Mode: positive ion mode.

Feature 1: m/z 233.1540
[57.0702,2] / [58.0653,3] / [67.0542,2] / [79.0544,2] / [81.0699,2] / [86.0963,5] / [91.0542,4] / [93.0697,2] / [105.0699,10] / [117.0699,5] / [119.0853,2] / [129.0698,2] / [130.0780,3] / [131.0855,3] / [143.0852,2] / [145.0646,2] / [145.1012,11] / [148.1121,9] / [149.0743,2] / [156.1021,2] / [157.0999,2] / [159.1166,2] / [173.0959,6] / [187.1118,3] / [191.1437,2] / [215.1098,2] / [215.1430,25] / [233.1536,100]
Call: Peaks explained: 215.1430 C15H19O+, 145.1012 C11H13+, 105.0699 C8H9+. Level 4: C15H21O2+. Eluted at 304 s.

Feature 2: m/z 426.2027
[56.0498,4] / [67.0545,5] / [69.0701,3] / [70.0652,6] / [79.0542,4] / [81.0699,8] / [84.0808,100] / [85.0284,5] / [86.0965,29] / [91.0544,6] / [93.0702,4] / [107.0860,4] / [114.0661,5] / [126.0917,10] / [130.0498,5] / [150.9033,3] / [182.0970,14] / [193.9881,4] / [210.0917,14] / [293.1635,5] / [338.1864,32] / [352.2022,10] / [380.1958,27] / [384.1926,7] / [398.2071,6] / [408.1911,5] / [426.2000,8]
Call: Fragments: 380.1958 C22H26N3O3+, 338.1864 C20H24N3O2+, 86.0965 C5H12N+, 84.0808 C5H10N+. Composition C23H28N3O5+; not identified further. Estimated probability 0.97. Eluted at 306 s.

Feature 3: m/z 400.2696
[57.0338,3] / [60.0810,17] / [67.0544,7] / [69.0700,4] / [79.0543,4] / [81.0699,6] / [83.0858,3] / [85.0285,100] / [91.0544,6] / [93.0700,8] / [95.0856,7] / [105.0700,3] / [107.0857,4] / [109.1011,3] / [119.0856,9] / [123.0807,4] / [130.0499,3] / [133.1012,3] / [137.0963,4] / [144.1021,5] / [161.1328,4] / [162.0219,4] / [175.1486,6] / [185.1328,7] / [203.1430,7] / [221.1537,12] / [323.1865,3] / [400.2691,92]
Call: Peaks explained: 221.1537 C14H21O2+, 85.0285 C4H5O2+, 60.0810 C3H10N+. Lipid: CAR 14:2;O2 (C21H37NO6, [M+H]+). The places of the oxygens and of any double bond are not determined. Eluted at 305 s.

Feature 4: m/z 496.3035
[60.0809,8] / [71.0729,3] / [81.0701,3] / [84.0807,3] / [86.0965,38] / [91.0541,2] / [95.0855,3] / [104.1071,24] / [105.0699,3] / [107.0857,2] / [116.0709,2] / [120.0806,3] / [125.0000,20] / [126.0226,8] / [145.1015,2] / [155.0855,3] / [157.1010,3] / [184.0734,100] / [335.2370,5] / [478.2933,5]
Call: Fragments: 184.0734 C5H15NO4P+, 86.0965 C5H12N+. Lipid PC 15:0 (C23H46NO8P, [M+H]+); chains and positions are not fixed. Estimated probability 0.93. Eluted at 295 s.

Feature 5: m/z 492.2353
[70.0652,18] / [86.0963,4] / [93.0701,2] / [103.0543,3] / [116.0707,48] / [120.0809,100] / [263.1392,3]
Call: Fragments: 120.0809 C8H10N+, 116.0707 C5H10NO2+, 86.0963 C5H12N+, 70.0652 C4H8N+. Composition C24H34N3O8+; not identified further. Class: Carboxylic acids and derivatives. Estimated probability 0.99. Eluted at 303 s.

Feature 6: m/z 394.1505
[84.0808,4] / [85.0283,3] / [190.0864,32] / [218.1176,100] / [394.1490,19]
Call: Main product ions: 218.1176 C13H16NO2+, 190.0864 C11H12NO2+. Composition C19H24NO8+; not identified further. Estimated probability 0.93. Eluted at 305 s.

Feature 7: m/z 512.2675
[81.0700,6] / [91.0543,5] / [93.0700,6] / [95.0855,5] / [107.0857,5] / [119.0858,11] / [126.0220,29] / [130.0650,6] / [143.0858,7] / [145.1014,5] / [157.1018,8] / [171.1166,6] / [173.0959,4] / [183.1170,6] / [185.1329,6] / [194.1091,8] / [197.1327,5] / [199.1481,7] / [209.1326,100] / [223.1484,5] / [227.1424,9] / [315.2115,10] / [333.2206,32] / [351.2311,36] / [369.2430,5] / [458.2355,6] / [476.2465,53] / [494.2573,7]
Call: Assigned ions: 476.2465 C26H38NO5S+, 209.1326 C16H17+. Composition C26H42NO7S+; not identified further. Class: Steroids and steroid derivatives. Estimated probability 0.99. Eluted at 303 s.

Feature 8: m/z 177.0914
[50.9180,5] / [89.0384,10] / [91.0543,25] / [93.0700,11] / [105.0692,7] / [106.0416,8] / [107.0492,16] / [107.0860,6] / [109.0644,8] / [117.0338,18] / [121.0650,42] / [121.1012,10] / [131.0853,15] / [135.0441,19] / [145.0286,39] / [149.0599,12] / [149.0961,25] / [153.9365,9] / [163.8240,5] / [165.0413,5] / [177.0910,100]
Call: Fragment formulas: 149.0961 C10H13O+, 135.0441 C8H7O2+, 121.0650 C8H9O+, 91.0543 C7H7+. Composition C11H13O2+; not identified further. Estimated probability 0.99. Eluted at 309 s.

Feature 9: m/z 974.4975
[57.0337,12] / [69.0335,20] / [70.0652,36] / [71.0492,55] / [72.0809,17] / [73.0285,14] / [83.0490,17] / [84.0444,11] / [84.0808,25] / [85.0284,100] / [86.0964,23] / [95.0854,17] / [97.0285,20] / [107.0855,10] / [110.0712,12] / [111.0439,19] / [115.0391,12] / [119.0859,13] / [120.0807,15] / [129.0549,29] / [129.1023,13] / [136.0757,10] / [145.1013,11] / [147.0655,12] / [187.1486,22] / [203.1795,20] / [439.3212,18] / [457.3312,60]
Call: Composition C47H76NO20+; not identified further. Class: Prenol lipids. Estimated probability 1.00. Eluted at 315 s.

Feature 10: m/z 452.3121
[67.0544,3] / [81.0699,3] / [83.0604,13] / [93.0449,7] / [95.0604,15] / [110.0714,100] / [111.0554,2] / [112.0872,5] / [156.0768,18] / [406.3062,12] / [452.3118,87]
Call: Fragments: 406.3062 C23H40N3O3+, 156.0768 C6H10N3O2+, 110.0714 C5H8N3+, 95.0604 C5H7N2+, 93.0449 C5H5N2+, 83.0604 C4H7N2+. Likely formula C24H41N3O5 ([M+H]+, ion C24H42N3O5+). Class: Carboxylic acids and derivatives. Estimated probability 0.93. Eluted at 294 s.
Candidates for C24H41N3O5 [M+H]+, with the chance of each: 0.09 O=C(O)CCCCCCCCCCCCCCCCC(=O)NC(Cc1cnc[nH]1)C(=O)O (in silico) | 0.05 O=C(CCCCCCCC1OC1CCCCCCCCO)NC(Cc1cnc[nH]1)C(=O)O (in silico) | 0.86 none of these

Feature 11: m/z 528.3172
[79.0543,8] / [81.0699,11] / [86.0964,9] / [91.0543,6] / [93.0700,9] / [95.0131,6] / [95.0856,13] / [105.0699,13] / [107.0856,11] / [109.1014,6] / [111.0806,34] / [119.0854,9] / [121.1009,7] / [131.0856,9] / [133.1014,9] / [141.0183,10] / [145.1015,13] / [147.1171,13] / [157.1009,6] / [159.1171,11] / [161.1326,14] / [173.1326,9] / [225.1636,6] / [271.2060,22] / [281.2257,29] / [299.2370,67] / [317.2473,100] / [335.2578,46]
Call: Main product ions: 335.2578 C21H35O3+, 317.2473 C21H33O2+, 299.2370 C21H31O+. Likely formula C27H42O9 ([M+NH4]+, ion C27H46NO9+). Class: Steroids and steroid derivatives. Estimated probability 0.97. Eluted at 291 s.
Candidates for C27H42O9 [M+NH4]+, with the chance of each: 0.10 17alpha-hydroxypregnanolone glucuronide, CC(=O)C1(O)CCC2C3CCC4CC(OC5OC(C(=O)O)C(O)C(O)C5O)CCC4(C)C3CCC21C | 0.90 none of these

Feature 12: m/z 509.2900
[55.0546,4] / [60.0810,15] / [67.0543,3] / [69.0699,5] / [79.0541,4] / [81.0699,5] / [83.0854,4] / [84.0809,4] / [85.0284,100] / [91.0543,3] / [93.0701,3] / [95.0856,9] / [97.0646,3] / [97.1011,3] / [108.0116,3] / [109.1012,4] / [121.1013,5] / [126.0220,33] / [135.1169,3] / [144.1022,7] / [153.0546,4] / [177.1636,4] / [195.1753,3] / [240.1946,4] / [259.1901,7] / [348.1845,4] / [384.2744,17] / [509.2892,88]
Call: Main product ions: 384.2744 C21H38NO5+, 126.0220 C2H8NO3S+, 85.0284 C4H5O2+, 60.0810 C3H10N+. Likely formula C23H44N2O8S ([M+H]+, ion C23H45N2O8S+). Class: Fatty Acyls. Estimated probability 0.98. Eluted at 292 s.
Candidates for C23H44N2O8S [M+H]+, with the chance of each: 0.22 C[N+](C)(C)CC(CC(=O)[O-])OC(=O)CCCCCCCCCCCCC(=O)NCCS(=O)(=O)O (in silico) | 0.78 none of these

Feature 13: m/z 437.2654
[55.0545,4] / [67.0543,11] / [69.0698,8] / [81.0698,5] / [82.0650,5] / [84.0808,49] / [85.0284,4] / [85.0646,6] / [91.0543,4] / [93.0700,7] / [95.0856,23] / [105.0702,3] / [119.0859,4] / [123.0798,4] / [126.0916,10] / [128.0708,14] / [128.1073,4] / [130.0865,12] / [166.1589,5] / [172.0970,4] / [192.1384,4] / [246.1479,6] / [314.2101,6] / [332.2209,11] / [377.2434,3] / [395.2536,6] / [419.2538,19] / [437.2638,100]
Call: Peaks explained: 419.2538 C23H35N2O5+, 128.0708 C6H10NO2+, 95.0856 C7H11+, 84.0808 C5H10N+. Tentative composition C23H37N2O6+. Estimated probability 0.83. Eluted at 313 s.

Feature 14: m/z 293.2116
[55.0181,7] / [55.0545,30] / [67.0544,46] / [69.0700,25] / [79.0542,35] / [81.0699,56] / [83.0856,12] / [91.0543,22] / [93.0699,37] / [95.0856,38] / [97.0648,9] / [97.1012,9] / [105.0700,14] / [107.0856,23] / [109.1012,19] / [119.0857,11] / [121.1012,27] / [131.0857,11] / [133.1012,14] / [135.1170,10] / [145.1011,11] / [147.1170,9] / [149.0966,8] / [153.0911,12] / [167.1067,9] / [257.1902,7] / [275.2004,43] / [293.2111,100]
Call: Fragments: 275.2004 C18H27O2+, 95.0856 C7H11+, 93.0699 C7H9+, 81.0699 C6H9+, 79.0542 C6H7+, 67.0544 C5H7+. Composition C18H29O3+; not identified further. Class: Fatty Acyls. Estimated probability 1.00. Eluted at 317 s.

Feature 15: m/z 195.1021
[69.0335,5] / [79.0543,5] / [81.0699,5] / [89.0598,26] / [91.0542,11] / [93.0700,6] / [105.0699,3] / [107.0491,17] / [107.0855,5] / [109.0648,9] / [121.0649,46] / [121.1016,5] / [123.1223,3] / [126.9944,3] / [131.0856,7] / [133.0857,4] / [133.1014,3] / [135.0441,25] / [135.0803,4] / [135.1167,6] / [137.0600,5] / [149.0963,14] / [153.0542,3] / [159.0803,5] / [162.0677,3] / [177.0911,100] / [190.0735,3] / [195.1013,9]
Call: Peaks explained: 177.0911 C11H13O2+, 121.0649 C8H9O+. Composition C11H15O3+; not identified further. Estimated probability 1.00. Eluted at 309 s.

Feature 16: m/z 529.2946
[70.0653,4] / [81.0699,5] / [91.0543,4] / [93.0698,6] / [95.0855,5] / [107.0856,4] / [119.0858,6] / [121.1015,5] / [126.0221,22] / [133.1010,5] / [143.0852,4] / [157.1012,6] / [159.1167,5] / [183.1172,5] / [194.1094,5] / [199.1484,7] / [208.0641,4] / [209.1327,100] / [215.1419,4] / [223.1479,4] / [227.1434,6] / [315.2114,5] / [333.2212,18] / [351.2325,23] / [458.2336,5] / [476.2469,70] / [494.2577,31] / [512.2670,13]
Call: Main product ions: 494.2577 C26H40NO6S+, 476.2469 C26H38NO5S+. Likely formula C26H41NO7S ([M+NH4]+, ion C26H45N2O7S+). Class: Steroids and steroid derivatives. Estimated probability 0.94. Eluted at 298 s.
Candidates for C26H41NO7S [M+NH4]+, with the chance of each: 0.13 CC(CCC(=O)NCCS(=O)(=O)O)C1CCC2C3C(=O)CC4CC(=O)CCC4(C)C3CC(O)C12C (in silico) | 0.87 none of these

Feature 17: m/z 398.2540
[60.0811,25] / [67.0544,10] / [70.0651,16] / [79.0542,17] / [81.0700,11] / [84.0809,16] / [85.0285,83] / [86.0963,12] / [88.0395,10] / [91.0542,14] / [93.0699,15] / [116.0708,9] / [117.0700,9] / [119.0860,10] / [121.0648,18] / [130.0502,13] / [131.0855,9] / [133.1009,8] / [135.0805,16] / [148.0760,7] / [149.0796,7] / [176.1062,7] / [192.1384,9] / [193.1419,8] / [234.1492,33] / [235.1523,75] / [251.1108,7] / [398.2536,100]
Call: CAR 14:3;O2, C21H35NO6, [M+H]+; acylcarnitine by its class-specific fragments. Only the carbons, unsaturation and extra oxygens of the chain are known. Eluted at 294 s.

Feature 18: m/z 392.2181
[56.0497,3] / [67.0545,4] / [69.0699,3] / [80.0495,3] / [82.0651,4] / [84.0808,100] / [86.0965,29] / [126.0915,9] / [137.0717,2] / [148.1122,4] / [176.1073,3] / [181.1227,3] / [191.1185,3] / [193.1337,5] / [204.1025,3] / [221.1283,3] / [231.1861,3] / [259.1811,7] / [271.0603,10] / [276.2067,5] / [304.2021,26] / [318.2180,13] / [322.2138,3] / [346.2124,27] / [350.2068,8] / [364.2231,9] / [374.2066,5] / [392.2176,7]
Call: Assigned ions: 346.2124 C19H28N3O3+, 86.0965 C5H12N+, 84.0808 C5H10N+. Tentative composition C20H30N3O5+. Estimated probability 0.78. Eluted at 303 s.

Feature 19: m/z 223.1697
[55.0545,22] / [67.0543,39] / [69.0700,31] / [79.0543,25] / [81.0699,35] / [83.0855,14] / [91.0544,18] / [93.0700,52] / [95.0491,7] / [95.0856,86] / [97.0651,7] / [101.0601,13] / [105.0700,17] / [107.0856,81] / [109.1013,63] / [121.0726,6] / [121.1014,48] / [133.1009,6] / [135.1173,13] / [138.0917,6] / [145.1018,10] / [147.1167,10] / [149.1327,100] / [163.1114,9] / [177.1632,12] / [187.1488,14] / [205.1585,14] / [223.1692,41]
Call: Main product ions: 149.1327 C11H17+, 95.0856 C7H11+. Composition C14H23O2+; not identified further. Estimated probability 1.00. Eluted at 298 s.

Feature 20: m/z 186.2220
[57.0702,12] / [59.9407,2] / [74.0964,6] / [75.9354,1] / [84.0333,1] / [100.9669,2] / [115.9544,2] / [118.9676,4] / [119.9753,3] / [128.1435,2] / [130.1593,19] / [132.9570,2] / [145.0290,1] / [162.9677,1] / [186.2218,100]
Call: Composition C12H28N+; not identified further. Class: Organonitrogen compounds. Estimated probability 1.00. Eluted at 305 s.

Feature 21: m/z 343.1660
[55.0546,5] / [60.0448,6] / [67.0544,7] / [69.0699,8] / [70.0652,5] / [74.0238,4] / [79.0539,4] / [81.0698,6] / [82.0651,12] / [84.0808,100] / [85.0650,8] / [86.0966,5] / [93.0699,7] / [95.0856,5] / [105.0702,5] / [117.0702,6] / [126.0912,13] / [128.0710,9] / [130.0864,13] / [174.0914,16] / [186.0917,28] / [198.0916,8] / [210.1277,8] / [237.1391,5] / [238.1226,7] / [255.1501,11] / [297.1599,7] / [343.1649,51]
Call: Main product ions: 186.0917 C12H12NO+, 174.0914 C11H12NO+, 130.0864 C6H12NO2+, 126.0912 C7H12NO+, 84.0808 C5H10N+, 82.0651 C5H8N+. Composition C19H23N2O4+; not identified further. Class: Carboxylic acids and derivatives. Possibly formed in the source. Estimated probability 0.98. Eluted at 315 s.

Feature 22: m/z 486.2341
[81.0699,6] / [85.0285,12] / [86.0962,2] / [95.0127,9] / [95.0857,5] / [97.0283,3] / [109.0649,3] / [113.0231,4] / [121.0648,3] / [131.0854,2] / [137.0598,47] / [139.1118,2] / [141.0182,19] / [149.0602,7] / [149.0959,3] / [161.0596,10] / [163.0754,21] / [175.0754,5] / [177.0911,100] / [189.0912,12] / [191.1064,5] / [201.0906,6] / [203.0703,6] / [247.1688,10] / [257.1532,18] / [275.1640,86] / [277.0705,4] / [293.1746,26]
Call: Main product ions: 275.1640 C17H23O3+, 177.0911 C11H13O2+, 137.0598 C8H9O2+. Likely formula C23H32O10 ([M+NH4]+, ion C23H36NO10+). Estimated probability 0.97. Eluted at 311 s.

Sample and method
Organism: Mus musculus
Mass spectrometer: Q Exactive
Strain: C57BL/6J
Method: Q Exactive
Material: feces
Study: Hyperglycemic Gut Antibiotic Resilience
